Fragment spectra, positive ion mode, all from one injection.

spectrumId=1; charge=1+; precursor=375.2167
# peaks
93.0705 ... 21% <C7H9+>, 95.0862 ... 26% <C7H11+>
107.0859 ... 25% <C8H11+>, 109.1016 ... 24% <C8H13+>
119.0859 ... 29% <C9H11+>, 133.1013 ... 26% <C10H13+>
137.0964 ... 21% <C9H13O+>, 145.1015 ... 26% <C11H13+>
157.1015 ... 28% <C12H13+>, 159.1170 ... 27% <C12H15+>
171.1165 ... 25% <C13H15+>, 183.1167 ... 25% <C14H15+>
195.1174 ... 30% <C15H15+>, 199.1121 ... 25% <C14H15O+>
209.1333 ... 30% <C16H17+>, 213.1273 ... 27% <C15H17O+>
223.1127 ... 31%, 227.1083 ... 25% <C15H15O2+>
227.1431 ... 32% <C16H19O+>, 237.1278 ... 33%
241.1226 ... 33% <C16H17O2+>, 241.1582 ... 25%
255.1385 ... 39% <C17H19O2+>, 269.1185 ... 31%
269.1537 ... 32% <C18H21O2+>, 283.1335 ... 44%
283.1696 ... 38% <C19H23O2+ (C3H8O3 lost)>, 297.1855 ... 29% <C20H25O2+ (C2H6O3 lost)>
311.1275 ... 21%, 311.1643 ... 26% <C20H23O3+ (C2H8O2 lost)>
315.1590 ... 54%, 315.1962 ... 36% <C20H27O3+ (C2H4O2 lost)>
325.1801 ... 24% <C21H25O3+ (CH6O2 lost)>, 343.1536 ... 33%
343.1912 ... 57% <C21H27O4+ (CH4O lost)>, 375.2161 ... 100% <C22H31O5+ (precursor)>
Result: Ion formula C22H31O5+; adduct and structure open. Retention time: 608 s.

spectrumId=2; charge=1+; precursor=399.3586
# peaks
81.0706 ... 1%, 84.0451 ... 2%
84.0815 ... 2%, 87.0446 ... 1%
88.0763 ... 3%, 95.0860 ... 2%
105.0705 ... 1%, 107.0860 ... 2%
109.0650 ... 1%, 116.0709 ... 5% <C5H10NO2+>
119.0859 ... 2%, 121.1016 ... 1%
123.0807 ... 1%, 130.0865 ... 74% <C6H12NO2+>
133.1011 ... 1%, 144.1021 ... 1%
145.1017 ... 2%, 149.0968 ... 1%
159.1172 ... 1%, 173.0956 ... 1%
173.1332 ... 1%, 199.1117 ... 1%
225.1274 ... 1%, 227.2124 ... 1%
228.1960 ... 100% <C13H26NO2+>, 263.1798 ... 1%
265.1605 ... 1%, 279.1751 ... 1%
289.1591 ... 1%, 307.1688 ... 3%
325.1806 ... 1%, 325.3215 ... 4% <C20H41N2O+ (C3H6O2 lost)>
339.1590 ... 1%, 339.1925 ... 1%
367.1911 ... 11%, 399.3585 ... 37% <C23H47N2O3+ (precursor)>
Result: C23H47N2O3+; most likely C23H46N2O3 as [M+H]+. No structure assigned. Likely class: Carboxylic acids and derivatives. Retention time: 608 s.

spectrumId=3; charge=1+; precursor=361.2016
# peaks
81.0706 ... 36% <C6H9+>, 93.0706 ... 37% <C7H9+>
95.0860 ... 37% <C7H11+>, 105.0704 ... 35% <C8H9+>
107.0859 ... 44% <C8H11+>, 109.1017 ... 32% <C8H13+>
119.0858 ... 37% <C9H11+>, 121.1014 ... 38% <C9H13+>
133.1013 ... 37% <C10H13+>, 145.1013 ... 39% <C11H13+>
157.1011 ... 48% <C12H13+>, 159.1170 ... 33% <C12H15+>
171.1167 ... 35% <C13H15+>, 185.1331 ... 33% <C14H17+>
199.1120 ... 31% <C14H15O+>, 209.1329 ... 41% <C16H17+>
213.1283 ... 36% <C15H17O+>, 223.1492 ... 40% <C17H19+>
227.1068 ... 38% <C15H15O2+>, 227.1430 ... 50% <C16H19O+>
237.1288 ... 40%, 241.1228 ... 40% <C16H17O2+>
241.1586 ... 54% <C17H21O+>, 251.1437 ... 39% <C18H19O+>
255.1378 ... 45%, 269.1539 ... 89% <C18H21O2+ (C3H8O3 lost)>
283.1693 ... 68% <C19H23O2+ (C2H6O3 lost)>, 287.1643 ... 39% <C18H23O3+ (C3H6O2 lost)>
297.1484 ... 35%, 301.1805 ... 85% <C19H25O3+ (C2H4O2 lost)>
311.1646 ... 62% <C20H23O3+ (CH6O2 lost)>, 329.1376 ... 31%
329.1749 ... 100% <C20H25O4+ (CH4O lost)>, 329.2119 ... 38%
343.1900 ... 42%, 361.2003 ... 74% <C21H29O5+ (precursor)>
Result: Ion formula C21H29O5+; adduct and structure open. Retention time: 610 s.

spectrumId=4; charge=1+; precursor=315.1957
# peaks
81.0707 ... 13% <C6H9+>, 95.0862 ... 19% <C7H11+>
105.0706 ... 12% <C8H9+>, 107.0861 ... 16% <C8H11+>
119.0856 ... 17% <C9H11+>, 121.1016 ... 14% <C9H13+>
133.1014 ... 21% <C10H13+>, 145.1015 ... 16% <C11H13+>
157.1016 ... 18% <C12H13+>, 159.1168 ... 14% <C12H15+>
161.0965 ... 12% <C11H13O+>, 171.1170 ... 19% <C13H15+>
173.0957 ... 16%, 185.0970 ... 13% <C13H13O+>
185.1332 ... 18% <C14H17+>, 187.1115 ... 18% <C13H15O+>
195.1173 ... 25% <C15H15+>, 197.1328 ... 12% <C15H17+>
199.1116 ... 18% <C14H15O+>, 209.1323 ... 16% <C16H17+>
213.1277 ... 22% <C15H17O+>, 223.1123 ... 21%
223.1490 ... 15% <C17H19+ (C3H8O3 lost)>, 227.1077 ... 13% <C15H15O2+ (C5H12O lost)>
227.1431 ... 27% <C16H19O+ (C4H8O2 lost)>, 237.1259 ... 20%
237.1635 ... 15%, 239.1432 ... 16% <C17H19O+ (C3H8O2 lost)>
241.1227 ... 51% <C16H17O2+ (C4H10O lost)>, 241.1588 ... 22% <C17H21O+ (C3H6O2 lost)>
255.1385 ... 53% <C17H19O2+ (C3H8O lost)>, 255.1750 ... 44% <C18H23O+ (C2H4O2 lost)>
283.1344 ... 40%, 283.1701 ... 31% <C19H23O2+ (CH4O lost)>
297.1856 ... 26% <C20H25O2+ (H2O lost)>, 315.1964 ... 100% <C20H27O3+ (precursor)>
Result: Ion formula C20H27O3+; adduct and structure open. Retention time: 611 s.

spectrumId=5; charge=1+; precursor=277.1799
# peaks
81.0705 ... 8% <C6H9+>, 85.0291 ... 16% <C4H5O2+>
93.0706 ... 8% <C7H9+>, 95.0862 ... 11% <C7H11+>
105.0703 ... 11% <C8H9+>, 107.0860 ... 10% <C8H11+>
109.1014 ... 9% <C8H13+>, 119.0859 ... 14% <C9H11+>
121.1015 ... 23% <C9H13+>, 131.0858 ... 6% <C10H11+>
133.1013 ... 12% <C10H13+>, 135.1172 ... 6% <C10H15+>
143.0853 ... 12% <C11H11+>, 145.1012 ... 17% <C11H13+>
147.0808 ... 10% <C10H11O+>, 147.1171 ... 13% <C11H15+>
149.0964 ... 6% <C10H13O+>, 157.1011 ... 15% <C12H13+>
159.1169 ... 12% <C12H15+>, 161.0963 ... 30% <C11H13O+>
171.1165 ... 10% <C13H15+>, 175.1121 ... 20% <C12H15O+>
185.1326 ... 11% <C14H17+ (C3H8O3 lost)>, 189.0912 ... 42% <C12H13O2+ (C5H12O lost)>
199.1483 ... 16% <C15H19+ (C2H6O3 lost)>, 203.1075 ... 11% <C13H15O2+ (C4H10O lost)>
203.1433 ... 17% <C14H19O+ (C3H6O2 lost)>, 217.1249 ... 8%
217.1590 ... 40% <C15H21O+ (C2H4O2 lost)>, 221.1168 ... 14%
235.1707 ... 8% <C15H23O2+ (C2H2O lost)>, 236.1729 ... 45%
245.1187 ... 7%, 245.1537 ... 100% <C16H21O2+ (CH4O lost)>
259.1697 ... 8% <C17H23O2+ (H2O lost)>, 277.1802 ... 30% <C17H25O3+ (precursor)>
Result: Ion formula C17H25O3+; adduct and structure open. Retention time: 618 s.

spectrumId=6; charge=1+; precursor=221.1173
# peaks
81.0707 ... 18% <C6H9+>, 83.0863 ... 16% <C6H11+>
85.0291 ... 90% <C4H5O2+>, 91.0550 ... 19% <C7H7+>
93.0702 ... 26% <C7H9+>, 95.0497 ... 29% <C6H7O+>
95.0861 ... 21% <C7H11+>, 105.0703 ... 45% <C8H9+>
107.0860 ... 33% <C8H11+>, 109.0653 ... 20% <C7H9O+>
109.1015 ... 20% <C8H13+>, 119.0858 ... 65% <C9H11+>
121.1012 ... 16% <C9H13+>, 123.1173 ... 15% <C9H15+ (C4H2O3 lost)>
129.0694 ... 16% <C10H9+ (C3H8O3 lost)>, 133.0658 ... 14% <C9H9O+ (C4H8O2 lost)>
133.1013 ... 74% <C10H13+ (C3H4O3 lost)>, 137.0603 ... 29% <C8H9O2+ (C5H8O lost)>
137.0964 ... 25% <C9H13O+ (C4H4O2 lost)>, 139.0752 ... 49% <C8H11O2+ (C5H6O lost)>
147.0808 ... 26% <C10H11O+ (C3H6O2 lost)>, 147.1169 ... 73% <C11H15+ (C2H2O3 lost)>
149.0976 ... 13%, 151.0760 ... 24% <C9H11O2+ (C4H6O lost)>
151.1115 ... 18% <C10H15O+ (C3H2O2 lost)>, 153.0914 ... 39% <C9H13O2+ (C4H4O lost)>
161.0966 ... 75% <C11H13O+ (C2H4O2 lost)>, 161.1326 ... 100%
165.0909 ... 70% <C10H13O2+ (C3H4O lost)>, 175.1124 ... 71% <C12H15O+ (CH2O2 lost)>
189.0911 ... 25% <C12H13O2+ (CH4O lost)>, 189.1275 ... 20%
203.1065 ... 22% <C13H15O2+ (H2O lost)>, 203.1442 ... 21%
206.1089 ... 17%, 221.1157 ... 86% <C13H17O3+ (precursor)>
Result: Ion formula C13H17O3+; adduct and structure open. Retention time: 618 s.

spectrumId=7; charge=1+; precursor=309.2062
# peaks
83.0863 ... 5% <C6H11+>, 85.0291 ... 93% <C4H5O2+>
85.1019 ... 13% <C6H13+>, 86.1051 ... 7%
87.0447 ... 15% <C4H7O2+>, 89.0603 ... 78%
90.0636 ... 25%, 93.0703 ... 3%
95.0860 ... 3%, 105.0704 ... 4% <C8H9+>
107.0707 ... 6% <C4H11O3+>, 107.0860 ... 5% <C8H11+>
109.1015 ... 4%, 115.0394 ... 89% <C5H7O3+>
119.0857 ... 7% <C9H11+>, 121.1015 ... 5% <C9H13+>
133.0861 ... 14%, 133.1013 ... 12% <C10H13+>
134.0895 ... 6%, 137.0600 ... 5% <C8H9O2+>
137.0961 ... 5% <C9H13O+>, 147.1170 ... 5% <C11H15+>
151.0967 ... 72% <C6H15O4+>, 152.1000 ... 41%
161.0961 ... 16% <C11H13O+>, 165.0549 ... 10% <C9H9O3+>
175.1119 ... 37% <C12H15O+>, 179.1069 ... 6% <C11H15O2+>
193.1223 ... 18% <C12H17O2+>, 203.1068 ... 13%
221.1172 ... 100% <C13H17O3+ (C5H12O lost)>, 249.1853 ... 15% <C16H25O2+ (C2H4O2 lost)>
253.1432 ... 21%, 259.1700 ... 4% <C17H23O2+ (CH6O2 lost)>
277.1807 ... 10% <C17H25O3+ (CH4O lost)>, 309.2100 ... 13% <C18H29O4+ (precursor)>
Result: Ion formula C18H29O4+; adduct and structure open. Retention time: 619 s.

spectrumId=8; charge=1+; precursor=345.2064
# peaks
81.0705 ... 24% <C6H9+>, 93.0704 ... 26% <C7H9+>
95.0861 ... 28% <C7H11+>, 107.0859 ... 39% <C8H11+>
109.1017 ... 23% <C8H13+>, 111.0445 ... 34% <C6H7O2+>
119.0858 ... 41% <C9H11+>, 121.1013 ... 33% <C9H13+>
129.0550 ... 23% <C6H9O3+>, 133.1014 ... 38% <C10H13+>
135.0802 ... 22% <C9H11O+>, 149.0968 ... 26% <C10H13O+>
157.1017 ... 26% <C12H13+>, 159.1173 ... 31% <C12H15+>
183.1165 ... 38% <C14H15+>, 185.1334 ... 26% <C14H17+>
187.1120 ... 21% <C13H15O+>, 197.1329 ... 41% <C15H17+>
211.1118 ... 34% <C15H15O+>, 211.1481 ... 30% <C16H19+>
225.1275 ... 48% <C16H17O+>, 225.1637 ... 30% <C17H21+>
239.1431 ... 35% <C17H19O+>, 243.1373 ... 22%
253.1229 ... 30%, 253.1582 ... 33%
267.1748 ... 44% <C19H23O+ (C2H6O3 lost)>, 271.1348 ... 32% <C17H19O3+ (C4H10O lost)>
271.1689 ... 46%, 285.1490 ... 50% <C18H21O3+ (C3H8O lost)>
285.1851 ... 71% <C19H25O2+ (C2H4O2 lost)>, 295.1693 ... 30% <C20H23O2+ (CH6O2 lost)>
313.1442 ... 26%, 313.1803 ... 100% <C20H25O3+ (CH4O lost)>
327.1947 ... 25%, 345.2063 ... 99% <C21H29O4+ (precursor)>
Result: Ion formula C21H29O4+; adduct and structure open. Retention time: 624 s.

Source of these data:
Source given for the study: environmental samples
Acquired on: Q Exactive
Preparation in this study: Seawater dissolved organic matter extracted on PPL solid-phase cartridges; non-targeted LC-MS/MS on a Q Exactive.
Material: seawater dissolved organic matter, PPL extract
Extract: PPL solid-phase extraction
Setting: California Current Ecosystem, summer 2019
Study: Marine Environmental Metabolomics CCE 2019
